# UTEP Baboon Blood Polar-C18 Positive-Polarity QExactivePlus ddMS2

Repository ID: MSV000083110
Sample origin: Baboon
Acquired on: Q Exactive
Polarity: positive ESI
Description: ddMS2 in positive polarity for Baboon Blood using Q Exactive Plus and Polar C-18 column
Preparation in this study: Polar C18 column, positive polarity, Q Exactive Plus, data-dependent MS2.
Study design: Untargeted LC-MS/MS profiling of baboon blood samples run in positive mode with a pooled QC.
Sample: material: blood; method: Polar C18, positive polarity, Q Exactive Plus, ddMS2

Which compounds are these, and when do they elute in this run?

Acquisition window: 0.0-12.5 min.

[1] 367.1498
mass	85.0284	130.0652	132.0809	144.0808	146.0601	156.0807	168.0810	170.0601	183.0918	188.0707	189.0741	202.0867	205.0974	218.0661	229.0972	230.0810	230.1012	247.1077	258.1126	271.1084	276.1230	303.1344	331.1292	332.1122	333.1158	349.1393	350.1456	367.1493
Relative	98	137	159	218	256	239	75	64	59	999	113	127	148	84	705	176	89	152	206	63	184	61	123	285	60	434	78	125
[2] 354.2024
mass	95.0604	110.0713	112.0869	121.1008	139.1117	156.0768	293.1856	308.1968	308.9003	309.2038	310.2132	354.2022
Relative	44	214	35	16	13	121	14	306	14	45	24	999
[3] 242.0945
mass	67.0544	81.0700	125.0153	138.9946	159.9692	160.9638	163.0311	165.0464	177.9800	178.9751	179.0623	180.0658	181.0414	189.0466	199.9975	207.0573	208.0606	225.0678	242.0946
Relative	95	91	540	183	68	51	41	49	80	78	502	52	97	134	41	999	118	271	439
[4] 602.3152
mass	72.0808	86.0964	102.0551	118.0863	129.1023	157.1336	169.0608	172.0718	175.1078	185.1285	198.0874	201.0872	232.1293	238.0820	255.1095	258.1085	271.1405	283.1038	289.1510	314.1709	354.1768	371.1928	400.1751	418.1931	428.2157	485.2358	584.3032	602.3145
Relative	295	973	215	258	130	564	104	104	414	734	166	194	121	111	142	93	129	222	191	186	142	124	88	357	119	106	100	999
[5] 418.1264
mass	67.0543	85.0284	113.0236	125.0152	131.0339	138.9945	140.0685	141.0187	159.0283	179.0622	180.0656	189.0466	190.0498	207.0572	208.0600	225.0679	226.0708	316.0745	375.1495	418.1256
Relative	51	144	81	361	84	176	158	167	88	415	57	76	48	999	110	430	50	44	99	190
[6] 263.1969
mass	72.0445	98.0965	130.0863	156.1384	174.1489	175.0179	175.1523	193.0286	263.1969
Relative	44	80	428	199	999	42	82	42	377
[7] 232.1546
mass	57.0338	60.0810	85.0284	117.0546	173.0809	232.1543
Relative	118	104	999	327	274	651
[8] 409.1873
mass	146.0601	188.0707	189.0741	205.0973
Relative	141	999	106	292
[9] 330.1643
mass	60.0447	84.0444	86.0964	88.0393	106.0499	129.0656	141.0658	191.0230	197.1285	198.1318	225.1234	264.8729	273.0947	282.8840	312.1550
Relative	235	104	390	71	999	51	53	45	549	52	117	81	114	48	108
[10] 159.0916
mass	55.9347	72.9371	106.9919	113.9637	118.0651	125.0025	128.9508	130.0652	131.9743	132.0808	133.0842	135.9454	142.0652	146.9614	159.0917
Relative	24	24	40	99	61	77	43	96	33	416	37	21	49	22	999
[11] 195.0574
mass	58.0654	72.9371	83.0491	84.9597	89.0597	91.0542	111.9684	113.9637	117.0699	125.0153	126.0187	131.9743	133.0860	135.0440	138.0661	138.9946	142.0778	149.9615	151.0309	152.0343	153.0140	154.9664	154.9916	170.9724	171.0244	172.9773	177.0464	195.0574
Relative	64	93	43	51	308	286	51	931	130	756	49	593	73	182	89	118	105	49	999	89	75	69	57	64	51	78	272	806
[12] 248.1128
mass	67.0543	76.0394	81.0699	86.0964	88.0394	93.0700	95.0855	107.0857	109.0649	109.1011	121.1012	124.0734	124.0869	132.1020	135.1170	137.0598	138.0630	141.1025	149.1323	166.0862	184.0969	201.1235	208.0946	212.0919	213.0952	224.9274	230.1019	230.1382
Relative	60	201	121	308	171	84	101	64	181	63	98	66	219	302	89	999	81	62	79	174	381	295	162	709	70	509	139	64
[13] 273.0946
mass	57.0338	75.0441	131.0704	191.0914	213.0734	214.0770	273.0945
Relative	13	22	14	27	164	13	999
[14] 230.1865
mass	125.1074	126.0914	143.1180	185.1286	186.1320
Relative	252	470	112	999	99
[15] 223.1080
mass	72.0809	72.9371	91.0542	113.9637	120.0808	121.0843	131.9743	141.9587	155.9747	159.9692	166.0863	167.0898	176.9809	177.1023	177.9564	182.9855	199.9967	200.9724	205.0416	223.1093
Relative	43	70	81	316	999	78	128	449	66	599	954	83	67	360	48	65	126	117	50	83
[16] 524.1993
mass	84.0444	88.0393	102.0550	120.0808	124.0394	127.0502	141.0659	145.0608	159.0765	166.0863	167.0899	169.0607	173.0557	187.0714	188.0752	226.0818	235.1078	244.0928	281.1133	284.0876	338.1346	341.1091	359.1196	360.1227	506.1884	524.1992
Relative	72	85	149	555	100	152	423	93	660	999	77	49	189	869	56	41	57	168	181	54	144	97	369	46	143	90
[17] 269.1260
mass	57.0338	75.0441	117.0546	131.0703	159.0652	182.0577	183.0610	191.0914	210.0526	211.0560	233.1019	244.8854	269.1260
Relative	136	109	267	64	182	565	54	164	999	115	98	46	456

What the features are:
1 (367.1498): Tentative: 1-beta-D-Glucopyranosyl-L-tryptophan (C17H22N2O7, [M+H]+), NC(Cc1cn(C2OC(CO)C(O)C(O)C2O)c2ccccc12)C(=O)O, or a close isomer. Compound class: Nucleosides, nucleotides, and analogues / Nucleoside and nucleotide analogues. RT = 1.2 min
2 (354.2024): C17H28N3O5+; most likely C17H27N3O5 as [M+H]+. No structure assigned. RT = 2.0 min.
Chance of each structure for C17H27N3O5 [M+H]+: O=C(O)CCCCCCCCCC(=O)NC(Cc1cnc[nH]1)C(=O)O (in silico) (19%) | not listed (81%)
3 (242.0945): C12H17ClNO2+; most likely C12H13ClO2 as [M+NH4]+. No structure assigned. RT = 1.6 min.
Chance of each structure for C12H13ClO2 [M+NH4]+: 2-(2-chlorophenyl)-2-hydroxycyclohexan-1-one, O=C1CCCCC1(O)c1ccccc1Cl (17%) | not listed (83%)
4 (602.3152): C25H44N7O10+; most likely C25H43N7O10 as [M+H]+. No structure assigned. Likely class: Polypeptides. RT = 2.4 min.
Chance of each structure for C25H43N7O10 [M+H]+: CC(C)CC(N)C(=O)NC(C)C(=O)NC(CCC(=O)O)C(=O)NCC(=O)NCC(=O)NCC(=O)NC(C(=O)O)C(C)C (in silico) (11%) | not listed (89%)
5 (418.1264): C18H25ClNO8+; most likely C18H21ClO8 as [M+NH4]+. No structure assigned. Likely class: Organooxygen compounds. RT = 1.0 min.
Chance of each structure for C18H21ClO8 [M+NH4]+: O=C(O)C1OC(OC2(c3ccccc3Cl)CCCCC2=O)C(O)C(O)C1O (in silico) (18%) | not listed (82%)
6 (263.1969): C12H27N2O4+; most likely C12H26N2O4 as [M+H]+. No structure assigned. RT = 1.1 min
7 (232.1546): CAR 4:0, C11H21NO4, [M+H]+ (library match). The spectrum gives chain length, not branching or attachment site. RT = 1.0 min
8 (409.1873): Composition C22H25N4O4+; not identified further. Likely class: Indoles and derivatives. RT = 1.3 min.
Chance of each structure for C11H12N2O2 [2M+H]+: Tryptophan, NC(Cc1c[nH]c2ccccc12)C(=O)O (30%) | not listed (70%)
9 (330.1643): Composition C14H24N3O6+; not identified further. RT = 2.0 min.
Chance of each structure: Glu-Leu-Ser, CC(C)CC(NC(=O)C(N)CCC(=O)O)C(=O)NC(CO)C(=O)O as [M+H-H2O]+ (12%) | CC(C)CC(NC(=O)C1CCC(=O)N1)C(=O)NC(CO)C(=O)O as [M+H]+ (in silico) (7%) | Glu-Ile-Ser, CCC(C)C(NC(=O)C(N)CCC(=O)O)C(=O)NC(CO)C(=O)O as [M+H-H2O]+ (4%) | not listed (77%)
10 (159.0916): Composition C10H11N2+; not identified further. RT = 1.3 min
11 (195.0574): Composition C11H12ClO+; not identified further. Possibly formed in the source. RT = 0.9 min
12 (248.1128): C10H18NO6+; most likely C10H17NO6 as [M+H]+. No structure assigned. Likely class: Carboxylic acids and derivatives. RT = 0.9 min.
Chance of each structure for C10H17NO6 [M+H]+: O=C(O)CCCCC(O)CC(=O)NCC(=O)O (in silico) (7%) | O=C(O)CCCC(O)CCC(=O)NCC(=O)O (in silico) (5%) | not listed (88%)
13 (273.0946): C10H18NaO7+; most likely C10H18O7 as [M+Na]+. No structure assigned. RT = 2.1 min.
Chance of each structure for C10H18O7 [M+Na]+: [2-acetyloxy-3-(2,3-dihydroxypropoxy)propyl] acetate, CC(=O)OCC(COCC(O)CO)OC(C)=O (27%) | [3-(3-acetyloxy-2-hydroxypropoxy)-2-hydroxypropyl] acetate, CC(=O)OCC(O)COCC(O)COC(C)=O (13%) | CC(=O)OCC(COC(CO)CO)OC(C)=O (in silico) (6%) | CC(=O)OCC(CO)OC(CO)COC(C)=O (5%) | [3-(2-acetyloxy-3-hydroxypropoxy)-2-hydroxypropyl] acetate, CC(=O)OCC(O)COCC(CO)OC(C)=O (3%) | not listed (46%)
14 (230.1865): Composition C11H24N3O2+; not identified further. Likely class: Carboxylic acids and derivatives. RT = 1.2 min
15 (223.1080): [M+H]+ of C11H14N2O3: Glycyl-phenylalanine, NCC(=O)NC(Cc1ccccc1)C(=O)O, or an isomer much like it. Likely class: Carboxylic acids and derivatives. RT = 1.2 min.
Chance of each structure for C11H14N2O3 [M+H]+: Glycyl-phenylalanine, NCC(=O)NC(Cc1ccccc1)C(=O)O (93%) | not listed (7%)
16 (524.1993): C22H30N5O10+; most likely C22H29N5O10 as [M+H]+. No structure assigned. Likely class: Polypeptides. RT = 2.3 min
17 (269.1260): Composition C14H18N2NaO2+; not identified further. Another ion of the same compound would help confirm this. RT = 2.1 min
